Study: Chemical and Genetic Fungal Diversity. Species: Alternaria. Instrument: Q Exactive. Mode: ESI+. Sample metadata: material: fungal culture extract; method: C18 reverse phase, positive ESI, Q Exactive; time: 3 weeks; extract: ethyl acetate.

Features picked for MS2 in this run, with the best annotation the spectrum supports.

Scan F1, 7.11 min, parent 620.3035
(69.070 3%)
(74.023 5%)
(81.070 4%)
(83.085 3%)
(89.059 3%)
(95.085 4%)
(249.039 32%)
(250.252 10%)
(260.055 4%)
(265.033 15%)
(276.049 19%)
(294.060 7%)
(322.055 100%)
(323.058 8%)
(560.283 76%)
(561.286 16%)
No confident match or formula.

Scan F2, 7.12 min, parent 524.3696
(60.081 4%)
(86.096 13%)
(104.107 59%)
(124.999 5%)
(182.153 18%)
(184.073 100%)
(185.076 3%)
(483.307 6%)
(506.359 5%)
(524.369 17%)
LPC 18:0, C26H54NO7P, [M+H]+; lysophosphatidylcholine by its class-specific fragments.
Assigned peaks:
60.081 C3H10N+
86.096 C5H12N+
104.107 C5H14NO+
124.999 C2H6O4P+
182.153 C11H20NO+
184.073 C5H15NO4P+
506.359 C26H53NO6P+ (H2O lost)
524.369 C26H55NO7P+ (precursor)

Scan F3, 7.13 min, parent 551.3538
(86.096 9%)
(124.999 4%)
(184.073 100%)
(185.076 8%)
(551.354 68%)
Not annotated.

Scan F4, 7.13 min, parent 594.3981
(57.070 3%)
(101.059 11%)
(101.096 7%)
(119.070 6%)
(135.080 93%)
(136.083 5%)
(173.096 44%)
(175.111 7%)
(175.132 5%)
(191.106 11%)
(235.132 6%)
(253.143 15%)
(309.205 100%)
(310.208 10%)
Ion C33H56NO8+, likely [M+NH4]+ of C33H52O8; structure open. Likely class: Benzene and substituted derivatives.
Structure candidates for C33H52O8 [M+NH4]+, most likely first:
CCCCOCCOCC(O)COc1ccc(C(C)(C)c2ccc(OCC(O)COCCOCCCC)cc2)cc1 (in silico), p=0.21
not listed, p=0.79
Assigned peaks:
101.059 C5H9O2+
101.096 C6H13O+
119.070 C5H11O3+
135.080 C9H11O+
173.096 C12H13O+
175.111 C12H15O+
175.132 C9H19O3+
191.106 C12H15O2+
235.132 C14H19O3+
253.143 C14H21O4+
309.205 C18H29O4+

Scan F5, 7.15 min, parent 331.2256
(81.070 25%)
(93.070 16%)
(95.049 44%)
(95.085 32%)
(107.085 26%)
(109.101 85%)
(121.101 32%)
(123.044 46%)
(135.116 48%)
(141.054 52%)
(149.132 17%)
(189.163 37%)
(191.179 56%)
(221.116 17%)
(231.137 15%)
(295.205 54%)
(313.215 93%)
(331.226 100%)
Ion formula C21H31O3+; adduct and structure open. Likely class: Prenol lipids.
Assigned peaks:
81.070 C6H9+
93.070 C7H9+
95.049 C6H7O+
95.085 C7H11+
107.085 C8H11+
109.101 C8H13+
123.044 C7H7O2+
135.116 C10H15+
141.054 C7H9O3+
149.132 C11H17+
189.163 C14H21+
191.179 C14H23+
221.116 C13H17O3+
231.137 C15H19O2+
295.205 C21H27O+ (2 H2O lost)
313.215 C21H29O2+ (H2O lost)
331.226 C21H31O3+ (precursor)

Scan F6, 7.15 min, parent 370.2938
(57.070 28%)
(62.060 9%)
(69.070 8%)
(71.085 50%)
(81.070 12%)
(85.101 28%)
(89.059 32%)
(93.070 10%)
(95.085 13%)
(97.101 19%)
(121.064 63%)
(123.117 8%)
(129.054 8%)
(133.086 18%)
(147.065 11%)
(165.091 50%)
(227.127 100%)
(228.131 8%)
Ion formula C21H40NO4+; adduct and structure open.
Assigned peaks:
57.070 C4H9+
69.070 C5H9+
71.085 C5H11+
81.070 C6H9+
85.101 C6H13+
93.070 C7H9+
95.085 C7H11+
97.101 C7H13+
121.064 C8H9O+
123.117 C9H15+
129.054 C6H9O3+
147.065 C6H11O4+
165.091 C10H13O2+
227.127 C12H19O4+

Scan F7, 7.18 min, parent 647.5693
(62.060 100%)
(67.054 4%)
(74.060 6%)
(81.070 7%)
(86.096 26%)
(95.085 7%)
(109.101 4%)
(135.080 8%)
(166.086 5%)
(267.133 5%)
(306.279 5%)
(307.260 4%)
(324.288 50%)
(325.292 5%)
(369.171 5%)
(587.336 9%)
Ion formula C40H75N2O4+; adduct and structure open.
Assigned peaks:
62.060 C2H8NO+
74.060 C3H8NO+
81.070 C6H9+
86.096 C5H12N+
95.085 C7H11+
109.101 C8H13+
135.080 C9H11O+
166.086 C9H12NO2+
267.133 C13H19N2O4+
306.279 C20H36NO+
324.288 C20H38NO2+

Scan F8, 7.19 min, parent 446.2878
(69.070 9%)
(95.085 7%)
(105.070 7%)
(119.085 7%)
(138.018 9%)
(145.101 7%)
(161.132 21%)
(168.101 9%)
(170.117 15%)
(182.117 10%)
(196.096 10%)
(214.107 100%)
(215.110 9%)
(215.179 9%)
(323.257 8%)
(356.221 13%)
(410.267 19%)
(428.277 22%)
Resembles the [M+H]+ spectrum of a known compound (CCC(C)c1c(O)c(C(=O)C2C3C(C)CC(C)CC3C=CC2C2(C)OC2C)c(O)n1C, m/z 430.2952); the precursor differs by +O. Likely C26H39NO5, observed as [M+H]+. The link is tentative.
Assigned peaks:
69.070 C5H9+
95.085 C7H11+
105.070 C8H9+
119.085 C9H11+
145.101 C11H13+
161.132 C12H17+
168.101 C9H14NO2+
170.117 C9H16NO2+
182.117 C10H16NO2+
196.096 C10H14NO3+
214.107 C10H16NO4+
215.179 C16H23+
356.221 C22H30NO3+ (C4H10O2 lost)
410.267 C26H36NO3+ (2 H2O lost)
428.277 C26H38NO4+ (H2O lost)
